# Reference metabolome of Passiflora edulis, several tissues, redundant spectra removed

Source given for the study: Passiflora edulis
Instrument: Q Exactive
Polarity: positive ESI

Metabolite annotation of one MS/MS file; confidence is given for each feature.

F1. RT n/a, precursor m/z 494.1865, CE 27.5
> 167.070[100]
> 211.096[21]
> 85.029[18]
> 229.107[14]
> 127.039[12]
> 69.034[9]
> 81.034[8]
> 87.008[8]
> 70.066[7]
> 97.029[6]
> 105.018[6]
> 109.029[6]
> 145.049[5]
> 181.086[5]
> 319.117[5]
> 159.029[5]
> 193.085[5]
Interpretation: C20H32NO13+; most likely C20H28O13 as [M+NH4]+. No structure assigned.
Peak formulas, by exact mass: m/z 229.107 C11H17O5+ | m/z 211.096 C11H15O4+ | m/z 193.085 C11H13O3+ | m/z 181.086 C10H13O3+ | m/z 167.070 C9H11O3+ | m/z 159.029 C6H7O5+ | m/z 145.049 C6H9O4+ | m/z 127.039 C6H7O3+ | m/z 109.029 C6H5O2+ | m/z 105.018 C3H5O4+ | m/z 97.029 C5H5O2+ | m/z 87.008 C3H3O3+ | m/z 85.029 C4H5O2+ | m/z 81.034 C5H5O+ | m/z 69.034 C4H5O+

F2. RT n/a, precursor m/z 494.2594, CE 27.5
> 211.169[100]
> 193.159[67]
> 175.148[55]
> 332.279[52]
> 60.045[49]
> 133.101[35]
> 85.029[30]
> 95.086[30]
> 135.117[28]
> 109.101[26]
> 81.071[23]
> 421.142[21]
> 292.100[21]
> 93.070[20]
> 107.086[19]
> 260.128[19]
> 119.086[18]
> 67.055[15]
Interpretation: Composition C22H40NO11+; not identified further.
Peak formulas, by exact mass: m/z 260.128 C15H18NO3+ | m/z 211.169 C13H23O2+ | m/z 193.159 C13H21O+ | m/z 175.148 C13H19+ | m/z 135.117 C10H15+ | m/z 133.101 C10H13+ | m/z 119.086 C9H11+ | m/z 109.101 C8H13+ | m/z 107.086 C8H11+ | m/z 95.086 C7H11+ | m/z 93.070 C7H9+ | m/z 85.029 C4H5O2+ | m/z 81.071 C6H9+ | m/z 67.055 C5H7+

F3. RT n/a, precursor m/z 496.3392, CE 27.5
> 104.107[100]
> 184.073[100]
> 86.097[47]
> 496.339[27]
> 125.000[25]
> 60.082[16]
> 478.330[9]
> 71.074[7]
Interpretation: [M+H]+ of LPC 16:0, C24H50NO7P (rule-based lipid annotation).
Peak formulas, by exact mass: m/z 496.339 C24H51NO7P+ (precursor) | m/z 478.330 C24H49NO6P+ (H2O lost) | m/z 184.073 C5H15NO4P+ | m/z 125.000 C2H6O4P+ | m/z 104.107 C5H14NO+ | m/z 86.097 C5H12N+ | m/z 60.082 C3H10N+

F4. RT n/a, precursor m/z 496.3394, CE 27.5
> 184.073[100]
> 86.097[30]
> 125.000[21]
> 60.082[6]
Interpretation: lysophosphatidylcholine; LPC 16:0; C24H50NO7P; [M+H]+. The spectrum gives chain length, not branching or attachment site.
Peak formulas, by exact mass: m/z 184.073 C5H15NO4P+ | m/z 125.000 C2H6O4P+ | m/z 86.097 C5H12N+ | m/z 60.082 C3H10N+

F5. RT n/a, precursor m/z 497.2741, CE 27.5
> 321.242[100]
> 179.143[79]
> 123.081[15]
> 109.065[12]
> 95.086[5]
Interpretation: Tentative composition C26H41O9+.
Peak formulas, by exact mass: m/z 321.242 C20H33O3+ | m/z 179.143 C12H19O+ | m/z 123.081 C8H11O+ | m/z 109.065 C7H9O+ | m/z 95.086 C7H11+

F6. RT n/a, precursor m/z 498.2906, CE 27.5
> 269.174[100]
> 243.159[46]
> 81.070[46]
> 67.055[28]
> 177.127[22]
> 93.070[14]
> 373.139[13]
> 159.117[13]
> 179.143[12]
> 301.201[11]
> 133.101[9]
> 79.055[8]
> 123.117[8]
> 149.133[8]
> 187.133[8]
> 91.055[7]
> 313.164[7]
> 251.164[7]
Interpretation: C22H44NO11+; most likely C22H40O11 as [M+NH4]+. No structure assigned.
Peak formulas, by exact mass: m/z 301.201 C16H29O5+ | m/z 269.174 C15H25O4+ | m/z 243.159 C13H23O4+ | m/z 187.133 C10H19O3+ | m/z 179.143 C12H19O+ | m/z 177.127 C12H17O+ | m/z 159.117 C12H15+ | m/z 149.133 C11H17+ | m/z 133.101 C10H13+ | m/z 123.117 C9H15+ | m/z 93.070 C7H9+ | m/z 91.055 C7H7+ | m/z 81.070 C6H9+ | m/z 79.055 C6H7+ | m/z 67.055 C5H7+

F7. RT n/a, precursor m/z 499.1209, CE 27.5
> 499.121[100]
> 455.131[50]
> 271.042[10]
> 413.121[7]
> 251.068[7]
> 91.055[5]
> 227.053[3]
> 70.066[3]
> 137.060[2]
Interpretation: C23H24NaO11+; most likely C23H24O11 as [M+Na]+. No structure assigned.
Structure candidates for C23H24O11 [M+Na]+, most likely first: O=C(O)CC(=O)OCC1OC(Oc2ccccc2COC(=O)c2ccccc2)C(O)C(O)C1O (in silico), p=20% | something else, p=80%
Peak formulas, by exact mass: m/z 499.121 C23H24NaO11+ (precursor) | m/z 455.131 C22H24NaO9+ (CO2 lost) | m/z 413.121 C20H22NaO8+ (C3H2O3 lost) | m/z 271.042 C9H12NaO8+ | m/z 251.068 C14H12NaO3+ | m/z 227.053 C8H12NaO6+ | m/z 137.060 C8H9O2+ | m/z 91.055 C7H7+

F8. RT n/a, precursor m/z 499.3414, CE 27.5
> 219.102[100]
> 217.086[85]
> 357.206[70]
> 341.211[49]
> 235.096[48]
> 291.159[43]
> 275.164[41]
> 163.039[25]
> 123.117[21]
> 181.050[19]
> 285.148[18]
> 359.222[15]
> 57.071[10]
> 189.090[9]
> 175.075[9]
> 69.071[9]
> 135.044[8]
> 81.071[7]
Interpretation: Composition C31H47O5+; not identified further.
Structure candidates for C31H46O5 [M+H]+, most likely first: C=C(C)C1CCC(C)(O)C1CC1=C(O)C(CC=C(C)C)(CC=C(C)C)C(=O)C(C(=O)C(C)CC)=C1O, p=13% | CCC(C)C(=O)C1=C(O)C(C2CC3(C(C)C)CCC2(C)O3)=C(O)C(CC=C(C)C)(CC=C(C)C)C1=O, p=5% | something else, p=82%
Peak formulas, by exact mass: m/z 359.222 C22H31O4+ | m/z 357.206 C22H29O4+ | m/z 341.211 C22H29O3+ | m/z 291.159 C17H23O4+ | m/z 275.164 C17H23O3+ | m/z 235.096 C13H15O4+ | m/z 219.102 C13H15O3+ | m/z 217.086 C13H13O3+ | m/z 181.050 C9H9O4+ | m/z 175.075 C11H11O2+ | m/z 163.039 C9H7O3+ | m/z 135.044 C8H7O2+ | m/z 123.117 C9H15+ | m/z 81.071 C6H9+ | m/z 69.071 C5H9+ | m/z 57.071 C4H9+

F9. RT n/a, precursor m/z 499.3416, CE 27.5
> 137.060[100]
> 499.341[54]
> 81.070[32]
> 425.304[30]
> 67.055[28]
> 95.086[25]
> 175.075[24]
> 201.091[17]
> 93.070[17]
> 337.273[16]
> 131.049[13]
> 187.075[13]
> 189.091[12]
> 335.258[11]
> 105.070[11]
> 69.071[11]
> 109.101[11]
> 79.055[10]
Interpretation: Composition C31H47O5+; not identified further.
Peak formulas, by exact mass: m/z 499.341 C31H47O5+ (precursor) | m/z 335.258 C21H35O3+ | m/z 201.091 C13H13O2+ | m/z 189.091 C12H13O2+ | m/z 187.075 C12H11O2+ | m/z 175.075 C11H11O2+ | m/z 137.060 C8H9O2+ | m/z 131.049 C9H7O+ | m/z 109.101 C8H13+ | m/z 105.070 C8H9+ | m/z 95.086 C7H11+ | m/z 93.070 C7H9+ | m/z 81.070 C6H9+ | m/z 79.055 C6H7+ | m/z 69.071 C5H9+ | m/z 67.055 C5H7+

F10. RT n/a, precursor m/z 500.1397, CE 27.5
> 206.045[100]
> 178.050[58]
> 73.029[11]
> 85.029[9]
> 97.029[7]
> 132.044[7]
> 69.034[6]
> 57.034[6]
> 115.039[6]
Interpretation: Composition C21H26NO13+; not identified further.
Peak formulas, by exact mass: m/z 206.045 C10H8NO4+ | m/z 178.050 C9H8NO3+ | m/z 132.044 C8H6NO+ | m/z 115.039 C5H7O3+ | m/z 97.029 C5H5O2+ | m/z 85.029 C4H5O2+ | m/z 73.029 C3H5O2+ | m/z 69.034 C4H5O+ | m/z 57.034 C3H5O+

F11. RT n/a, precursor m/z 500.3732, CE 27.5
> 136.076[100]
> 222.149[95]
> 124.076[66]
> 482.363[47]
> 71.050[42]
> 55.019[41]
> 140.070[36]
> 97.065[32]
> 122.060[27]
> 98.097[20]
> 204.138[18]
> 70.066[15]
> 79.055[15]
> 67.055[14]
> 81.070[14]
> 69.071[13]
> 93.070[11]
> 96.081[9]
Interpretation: Composition C31H50NO4+; not identified further.
Peak formulas, by exact mass: m/z 482.363 C31H48NO3+ (H2O lost) | m/z 222.149 C13H20NO2+ | m/z 204.138 C13H18NO+ | m/z 140.070 C7H10NO2+ | m/z 136.076 C8H10NO+ | m/z 124.076 C7H10NO+ | m/z 122.060 C7H8NO+ | m/z 98.097 C6H12N+ | m/z 97.065 C6H9O+ | m/z 96.081 C6H10N+ | m/z 93.070 C7H9+ | m/z 81.070 C6H9+ | m/z 79.055 C6H7+ | m/z 71.050 C4H7O+ | m/z 70.066 C4H8N+ | m/z 69.071 C5H9+ | m/z 67.055 C5H7+ | m/z 55.019 C3H3O+

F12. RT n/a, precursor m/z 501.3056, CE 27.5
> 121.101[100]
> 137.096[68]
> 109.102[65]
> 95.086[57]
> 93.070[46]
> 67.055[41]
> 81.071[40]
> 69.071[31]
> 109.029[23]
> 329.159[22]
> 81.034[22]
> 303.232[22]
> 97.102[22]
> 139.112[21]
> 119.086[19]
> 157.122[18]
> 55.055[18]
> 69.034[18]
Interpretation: Composition C26H45O9+; not identified further.
Structure candidates for C26H44O9 [M+H]+, most likely first: Mupirocin, CC(=CC(=O)OCCCCCCCCC(=O)O)CC1OCC(CC2OC2C(C)C(C)O)C(O)C1O, p=27% | CC(=CC(=O)OCCCCCCCCC(=O)O)CC1OCC2CC(C(O)C(C)C(C)O)OC2C1O, p=9% | CC(=CC(=O)OCCCCCCCCC(=O)O)CC1OCC2CC(O)C(C(C)C(C)O)OC2C1O, p=6% | something else, p=58%
Peak formulas, by exact mass: m/z 329.159 C16H25O7+ | m/z 303.232 C20H31O2+ | m/z 157.122 C9H17O2+ | m/z 139.112 C9H15O+ | m/z 137.096 C9H13O+ | m/z 121.101 C9H13+ | m/z 119.086 C9H11+ | m/z 109.102 C8H13+ | m/z 109.029 C6H5O2+ | m/z 97.102 C7H13+ | m/z 95.086 C7H11+ | m/z 93.070 C7H9+ | m/z 81.071 C6H9+ | m/z 81.034 C5H5O+ | m/z 69.071 C5H9+ | m/z 69.034 C4H5O+ | m/z 67.055 C5H7+ | m/z 55.055 C4H7+

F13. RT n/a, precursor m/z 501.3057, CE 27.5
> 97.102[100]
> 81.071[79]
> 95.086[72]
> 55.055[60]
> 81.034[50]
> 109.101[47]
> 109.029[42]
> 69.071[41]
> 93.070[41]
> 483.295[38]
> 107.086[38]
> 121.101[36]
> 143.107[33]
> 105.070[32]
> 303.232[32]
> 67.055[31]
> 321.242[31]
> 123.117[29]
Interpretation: Composition C26H45O9+; not identified further.
Peak formulas, by exact mass: m/z 321.242 C20H33O3+ | m/z 303.232 C20H31O2+ | m/z 143.107 C8H15O2+ | m/z 123.117 C9H15+ | m/z 121.101 C9H13+ | m/z 109.101 C8H13+ | m/z 109.029 C6H5O2+ | m/z 107.086 C8H11+ | m/z 105.070 C8H9+ | m/z 97.102 C7H13+ | m/z 95.086 C7H11+ | m/z 93.070 C7H9+ | m/z 81.071 C6H9+ | m/z 81.034 C5H5O+ | m/z 69.071 C5H9+ | m/z 67.055 C5H7+ | m/z 55.055 C4H7+

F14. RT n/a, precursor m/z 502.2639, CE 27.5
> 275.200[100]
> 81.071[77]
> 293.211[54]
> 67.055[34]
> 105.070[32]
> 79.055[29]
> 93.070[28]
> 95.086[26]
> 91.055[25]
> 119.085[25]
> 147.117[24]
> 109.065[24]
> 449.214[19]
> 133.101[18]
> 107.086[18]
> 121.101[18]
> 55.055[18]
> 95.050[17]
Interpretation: C24H40NO10+; most likely C24H36O10 as [M+NH4]+. No structure assigned.
Peak formulas, by exact mass: m/z 293.211 C18H29O3+ | m/z 275.200 C18H27O2+ | m/z 147.117 C11H15+ | m/z 133.101 C10H13+ | m/z 121.101 C9H13+ | m/z 119.085 C9H11+ | m/z 109.065 C7H9O+ | m/z 107.086 C8H11+ | m/z 105.070 C8H9+ | m/z 95.086 C7H11+ | m/z 95.050 C6H7O+ | m/z 93.070 C7H9+ | m/z 91.055 C7H7+ | m/z 81.071 C6H9+ | m/z 79.055 C6H7+ | m/z 67.055 C5H7+ | m/z 55.055 C4H7+

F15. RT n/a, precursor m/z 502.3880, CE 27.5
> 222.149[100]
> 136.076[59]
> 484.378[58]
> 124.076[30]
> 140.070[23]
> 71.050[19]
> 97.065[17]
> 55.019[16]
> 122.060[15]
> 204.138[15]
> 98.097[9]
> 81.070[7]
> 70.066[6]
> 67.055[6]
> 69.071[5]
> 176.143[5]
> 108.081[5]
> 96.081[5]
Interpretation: Composition C31H52NO4+; not identified further.
Peak formulas, by exact mass: m/z 484.378 C31H50NO3+ (H2O lost) | m/z 222.149 C13H20NO2+ | m/z 204.138 C13H18NO+ | m/z 176.143 C12H18N+ | m/z 140.070 C7H10NO2+ | m/z 136.076 C8H10NO+ | m/z 124.076 C7H10NO+ | m/z 122.060 C7H8NO+ | m/z 108.081 C7H10N+ | m/z 98.097 C6H12N+ | m/z 97.065 C6H9O+ | m/z 96.081 C6H10N+ | m/z 81.070 C6H9+ | m/z 71.050 C4H7O+ | m/z 70.066 C4H8N+ | m/z 69.071 C5H9+ | m/z 67.055 C5H7+ | m/z 55.019 C3H3O+

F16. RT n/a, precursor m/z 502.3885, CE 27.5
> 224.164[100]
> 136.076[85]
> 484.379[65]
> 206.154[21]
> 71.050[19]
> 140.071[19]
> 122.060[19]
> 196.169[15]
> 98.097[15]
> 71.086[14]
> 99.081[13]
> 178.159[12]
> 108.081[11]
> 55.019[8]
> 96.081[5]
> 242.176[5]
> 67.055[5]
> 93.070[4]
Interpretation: Tentative composition C31H52NO4+.
Peak formulas, by exact mass: m/z 484.379 C31H50NO3+ (H2O lost) | m/z 242.176 C13H24NO3+ | m/z 224.164 C13H22NO2+ | m/z 206.154 C13H20NO+ | m/z 196.169 C12H22NO+ | m/z 178.159 C12H20N+ | m/z 140.071 C7H10NO2+ | m/z 136.076 C8H10NO+ | m/z 122.060 C7H8NO+ | m/z 108.081 C7H10N+ | m/z 99.081 C6H11O+ | m/z 98.097 C6H12N+ | m/z 96.081 C6H10N+ | m/z 93.070 C7H9+ | m/z 71.086 C5H11+ | m/z 71.050 C4H7O+ | m/z 67.055 C5H7+ | m/z 55.019 C3H3O+

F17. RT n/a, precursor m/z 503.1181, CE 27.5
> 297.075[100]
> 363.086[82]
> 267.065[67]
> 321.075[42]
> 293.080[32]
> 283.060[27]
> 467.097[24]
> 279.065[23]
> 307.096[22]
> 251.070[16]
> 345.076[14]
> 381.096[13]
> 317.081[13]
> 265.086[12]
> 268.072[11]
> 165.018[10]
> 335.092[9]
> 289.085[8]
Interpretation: C24H23O12+; most likely C24H22O12 as [M+H]+. No structure assigned. Likely class: Flavonoids.
Structure candidates for C24H22O12 [M+H]+, most likely first: O=C(O)CC(=O)OCC1OC(c2c(O)cc3oc(-c4ccccc4)cc(=O)c3c2O)C(O)C(O)C1O (in silico), p=15% | something else, p=85%
Peak formulas, by exact mass: m/z 467.097 C24H19O10+ (2 H2O lost) | m/z 363.086 C21H15O6+ | m/z 345.076 C21H13O5+ | m/z 335.092 C20H15O5+ | m/z 321.075 C19H13O5+ | m/z 317.081 C20H13O4+ | m/z 297.075 C17H13O5+ | m/z 279.065 C17H11O4+ | m/z 267.065 C16H11O4+ | m/z 265.086 C17H13O3+ | m/z 251.070 C16H11O3+ | m/z 165.018 C8H5O4+

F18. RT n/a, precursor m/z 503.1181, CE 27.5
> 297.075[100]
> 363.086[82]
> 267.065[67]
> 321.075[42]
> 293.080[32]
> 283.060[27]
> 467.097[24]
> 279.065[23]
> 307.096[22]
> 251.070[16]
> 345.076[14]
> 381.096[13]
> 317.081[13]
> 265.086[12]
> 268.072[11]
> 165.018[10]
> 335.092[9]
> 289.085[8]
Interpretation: C24H23O12+; most likely C24H22O12 as [M+H]+. No structure assigned. Likely class: Flavonoids.
Structure candidates for C24H22O12 [M+H]+, most likely first: O=C(O)CC(=O)OCC1OC(c2c(O)cc3oc(-c4ccccc4)cc(=O)c3c2O)C(O)C(O)C1O (in silico), p=15% | something else, p=85%
Peak formulas, by exact mass: m/z 467.097 C24H19O10+ (2 H2O lost) | m/z 363.086 C21H15O6+ | m/z 345.076 C21H13O5+ | m/z 335.092 C20H15O5+ | m/z 321.075 C19H13O5+ | m/z 317.081 C20H13O4+ | m/z 297.075 C17H13O5+ | m/z 279.065 C17H11O4+ | m/z 267.065 C16H11O4+ | m/z 265.086 C17H13O3+ | m/z 251.070 C16H11O3+ | m/z 165.018 C8H5O4+

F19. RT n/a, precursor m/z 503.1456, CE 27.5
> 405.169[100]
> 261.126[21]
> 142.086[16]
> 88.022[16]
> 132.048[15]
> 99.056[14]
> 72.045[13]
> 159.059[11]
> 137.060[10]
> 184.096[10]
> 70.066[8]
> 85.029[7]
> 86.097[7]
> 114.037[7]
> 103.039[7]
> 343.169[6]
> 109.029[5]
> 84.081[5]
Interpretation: C17H32N2O11PS+; most likely C17H31N2O11PS as [M+H]+. No structure assigned. Likely class: Carboxylic acids and derivatives.
Peak formulas, by exact mass: m/z 405.169 C17H29N2O7S+ (H3PO4 lost) | m/z 343.169 C16H27N2O4S+ | m/z 184.096 C9H14NO3+ | m/z 159.059 C6H11N2OS+ | m/z 142.086 C7H12NO2+ | m/z 137.060 C8H9O2+ | m/z 132.048 C5H10NOS+ | m/z 114.037 C5H8NS+ | m/z 109.029 C6H5O2+ | m/z 103.039 C4H7O3+ | m/z 99.056 C4H7N2O+ | m/z 88.022 C3H6NS+ | m/z 86.097 C5H12N+ | m/z 85.029 C4H5O2+ | m/z 84.081 C5H10N+ | m/z 72.045 C3H6NO+ | m/z 70.066 C4H8N+

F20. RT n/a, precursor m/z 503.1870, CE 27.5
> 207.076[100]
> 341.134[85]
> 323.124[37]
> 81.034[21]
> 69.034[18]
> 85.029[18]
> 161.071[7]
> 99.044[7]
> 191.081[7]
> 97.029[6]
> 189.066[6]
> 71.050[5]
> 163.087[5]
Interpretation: C21H31N2O12+; most likely C21H30N2O12 as [M+H]+. No structure assigned.
Peak formulas, by exact mass: m/z 341.134 C15H21N2O7+ | m/z 323.124 C15H19N2O6+ | m/z 207.076 C10H11N2O3+ | m/z 191.081 C10H11N2O2+ | m/z 189.066 C10H9N2O2+ | m/z 163.087 C9H11N2O+ | m/z 161.071 C9H9N2O+ | m/z 99.044 C5H7O2+ | m/z 97.029 C5H5O2+ | m/z 85.029 C4H5O2+ | m/z 81.034 C5H5O+ | m/z 71.050 C4H7O+ | m/z 69.034 C4H5O+

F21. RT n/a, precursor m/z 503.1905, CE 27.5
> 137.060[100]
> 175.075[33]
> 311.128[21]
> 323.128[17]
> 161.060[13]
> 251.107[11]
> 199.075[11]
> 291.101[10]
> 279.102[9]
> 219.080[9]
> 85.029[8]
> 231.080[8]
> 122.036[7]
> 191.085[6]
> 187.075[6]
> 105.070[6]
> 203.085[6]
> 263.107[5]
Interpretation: [M+H-H2O]+ of Dehydrodiconiferyl alcohol 4-O-beta-D-glucopyranoside (C26H32O11); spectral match. COc1cc(C2Oc3c(OC)cc(C=CCO)cc3C2CO)ccc1OC1OC(CO)C(O)C(O)C1O Isomers are not excluded. Belongs to Phenylpropanoids and polyketides > 2-arylbenzofuran flavonoids.
Peak formulas, by exact mass: m/z 323.128 C20H19O4+ | m/z 311.128 C19H19O4+ | m/z 279.102 C18H15O3+ | m/z 263.107 C18H15O2+ | m/z 251.107 C17H15O2+ | m/z 231.080 C17H11O+ | m/z 219.080 C16H11O+ | m/z 203.085 C16H11+ | m/z 199.075 C13H11O2+ | m/z 191.085 C15H11+ | m/z 187.075 C12H11O2+ | m/z 175.075 C11H11O2+ | m/z 161.060 C10H9O2+ | m/z 137.060 C8H9O2+ | m/z 105.070 C8H9+ | m/z 85.029 C4H5O2+

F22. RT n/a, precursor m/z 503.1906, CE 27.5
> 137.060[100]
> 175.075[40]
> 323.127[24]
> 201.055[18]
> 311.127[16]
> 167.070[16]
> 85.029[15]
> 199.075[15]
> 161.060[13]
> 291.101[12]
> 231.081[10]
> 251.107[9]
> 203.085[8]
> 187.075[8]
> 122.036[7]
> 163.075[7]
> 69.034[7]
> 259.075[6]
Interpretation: Composition C26H31O10+; not identified further. Likely class: 2-arylbenzofuran flavonoids.
Peak formulas, by exact mass: m/z 323.127 C20H19O4+ | m/z 259.075 C18H11O2+ | m/z 251.107 C17H15O2+ | m/z 231.081 C17H11O+ | m/z 203.085 C16H11+ | m/z 201.055 C12H9O3+ | m/z 199.075 C13H11O2+ | m/z 175.075 C11H11O2+ | m/z 167.070 C9H11O3+ | m/z 163.075 C10H11O2+ | m/z 161.060 C10H9O2+ | m/z 137.060 C8H9O2+ | m/z 85.029 C4H5O2+ | m/z 69.034 C4H5O+

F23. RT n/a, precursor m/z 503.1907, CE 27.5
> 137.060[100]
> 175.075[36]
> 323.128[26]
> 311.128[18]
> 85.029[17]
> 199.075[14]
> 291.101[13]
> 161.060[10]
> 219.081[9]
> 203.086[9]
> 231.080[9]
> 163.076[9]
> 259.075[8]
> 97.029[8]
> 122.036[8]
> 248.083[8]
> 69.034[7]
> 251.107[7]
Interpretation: Composition C26H31O10+; not identified further.
Peak formulas, by exact mass: m/z 323.128 C20H19O4+ | m/z 311.128 C19H19O4+ | m/z 291.101 C19H15O3+ | m/z 259.075 C18H11O2+ | m/z 251.107 C17H15O2+ | m/z 231.080 C17H11O+ | m/z 219.081 C16H11O+ | m/z 203.086 C16H11+ | m/z 199.075 C13H11O2+ | m/z 175.075 C11H11O2+ | m/z 163.076 C10H11O2+ | m/z 161.060 C10H9O2+ | m/z 137.060 C8H9O2+ | m/z 97.029 C5H5O2+ | m/z 85.029 C4H5O2+ | m/z 69.034 C4H5O+

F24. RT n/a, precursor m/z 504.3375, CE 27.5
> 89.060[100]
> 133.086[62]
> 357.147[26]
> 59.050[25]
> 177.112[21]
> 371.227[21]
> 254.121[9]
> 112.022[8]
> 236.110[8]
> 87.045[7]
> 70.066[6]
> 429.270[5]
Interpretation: C22H50NO11+; most likely C22H46O11 as [M+NH4]+. No structure assigned. Likely class: Organooxygen compounds.
Structure candidates for C22H46O11 [M+NH4]+, most likely first: CC(CO)OCC(C)OCCOCCOCCOCCOCCOCCOCCOCCO (in silico), p=11% | CC(O)COC(C)COCCOCCOCCOCCOCCOCCOCCOCCO (in silico), p=6% | something else, p=83%
Peak formulas, by exact mass: m/z 429.270 C19H41O10+ (C3H9NO lost) | m/z 371.227 C16H35O9+ | m/z 177.112 C8H17O4+ | m/z 133.086 C6H13O3+ | m/z 89.060 C4H9O2+ | m/z 87.045 C4H7O2+ | m/z 59.050 C3H7O+

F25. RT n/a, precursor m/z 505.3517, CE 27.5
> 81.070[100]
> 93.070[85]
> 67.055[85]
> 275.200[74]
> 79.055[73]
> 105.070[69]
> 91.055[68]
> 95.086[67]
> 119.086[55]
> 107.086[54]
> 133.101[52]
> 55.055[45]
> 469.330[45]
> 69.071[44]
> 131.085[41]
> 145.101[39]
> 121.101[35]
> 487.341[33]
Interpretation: Composition C30H49O6+; not identified further.
Peak formulas, by exact mass: m/z 275.200 C18H27O2+ | m/z 145.101 C11H13+ | m/z 133.101 C10H13+ | m/z 131.085 C10H11+ | m/z 121.101 C9H13+ | m/z 119.086 C9H11+ | m/z 107.086 C8H11+ | m/z 105.070 C8H9+ | m/z 95.086 C7H11+ | m/z 93.070 C7H9+ | m/z 91.055 C7H7+ | m/z 81.070 C6H9+ | m/z 79.055 C6H7+ | m/z 69.071 C5H9+ | m/z 67.055 C5H7+ | m/z 55.055 C4H7+

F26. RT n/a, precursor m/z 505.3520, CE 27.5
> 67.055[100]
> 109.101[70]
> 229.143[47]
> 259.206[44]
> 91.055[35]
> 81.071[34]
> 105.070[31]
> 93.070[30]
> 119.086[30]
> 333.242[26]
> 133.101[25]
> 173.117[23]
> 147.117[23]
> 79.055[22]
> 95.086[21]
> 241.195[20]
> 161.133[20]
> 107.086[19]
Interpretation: Composition C30H49O6+; not identified further.
Peak formulas, by exact mass: m/z 259.206 C18H27O+ | m/z 241.195 C18H25+ | m/z 229.143 C12H21O4+ | m/z 173.117 C9H17O3+ | m/z 161.133 C12H17+ | m/z 147.117 C11H15+ | m/z 133.101 C10H13+ | m/z 119.086 C9H11+ | m/z 109.101 C8H13+ | m/z 107.086 C8H11+ | m/z 105.070 C8H9+ | m/z 95.086 C7H11+ | m/z 93.070 C7H9+ | m/z 91.055 C7H7+ | m/z 81.071 C6H9+ | m/z 79.055 C6H7+ | m/z 67.055 C5H7+

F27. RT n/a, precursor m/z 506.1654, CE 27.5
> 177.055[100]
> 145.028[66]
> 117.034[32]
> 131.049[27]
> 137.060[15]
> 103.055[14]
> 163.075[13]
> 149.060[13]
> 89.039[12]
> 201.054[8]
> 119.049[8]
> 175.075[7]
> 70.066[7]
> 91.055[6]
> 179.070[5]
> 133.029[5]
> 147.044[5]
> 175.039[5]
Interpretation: Composition C24H28NO11+; not identified further.
Peak formulas, by exact mass: m/z 201.054 C12H9O3+ | m/z 179.070 C10H11O3+ | m/z 177.055 C10H9O3+ | m/z 175.075 C11H11O2+ | m/z 175.039 C10H7O3+ | m/z 163.075 C10H11O2+ | m/z 149.060 C9H9O2+ | m/z 147.044 C9H7O2+ | m/z 145.028 C9H5O2+ | m/z 137.060 C8H9O2+ | m/z 133.029 C8H5O2+ | m/z 131.049 C9H7O+ | m/z 119.049 C8H7O+ | m/z 117.034 C8H5O+ | m/z 103.055 C8H7+ | m/z 91.055 C7H7+ | m/z 89.039 C7H5+ | m/z 70.066 C4H8N+

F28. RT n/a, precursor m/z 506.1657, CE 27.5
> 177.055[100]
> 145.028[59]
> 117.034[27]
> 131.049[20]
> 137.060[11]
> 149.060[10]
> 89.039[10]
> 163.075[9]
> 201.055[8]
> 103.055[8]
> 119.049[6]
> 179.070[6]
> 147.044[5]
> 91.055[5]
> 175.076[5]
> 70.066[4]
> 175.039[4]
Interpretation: Composition C24H28NO11+; not identified further.
Peak formulas, by exact mass: m/z 201.055 C12H9O3+ | m/z 179.070 C10H11O3+ | m/z 177.055 C10H9O3+ | m/z 175.076 C11H11O2+ | m/z 175.039 C10H7O3+ | m/z 163.075 C10H11O2+ | m/z 149.060 C9H9O2+ | m/z 147.044 C9H7O2+ | m/z 145.028 C9H5O2+ | m/z 137.060 C8H9O2+ | m/z 131.049 C9H7O+ | m/z 119.049 C8H7O+ | m/z 117.034 C8H5O+ | m/z 103.055 C8H7+ | m/z 91.055 C7H7+ | m/z 89.039 C7H5+ | m/z 70.066 C4H8N+

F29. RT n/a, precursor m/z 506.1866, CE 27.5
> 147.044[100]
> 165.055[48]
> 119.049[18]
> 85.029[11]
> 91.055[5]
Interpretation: C21H32NO13+; most likely C21H28O13 as [M+NH4]+. No structure assigned. Likely class: Cinnamic acids and derivatives.
Structure candidates for C21H28O13 [M+NH4]+, most likely first: O=C(C=Cc1ccc(OC2OC(CO)C(O)C(O)C2O)cc1)OC1OC(CO)C(O)C(O)C1O (in silico), p=20% | something else, p=80%
Peak formulas, by exact mass: m/z 165.055 C9H9O3+ | m/z 147.044 C9H7O2+ | m/z 119.049 C8H7O+ | m/z 91.055 C7H7+ | m/z 85.029 C4H5O2+
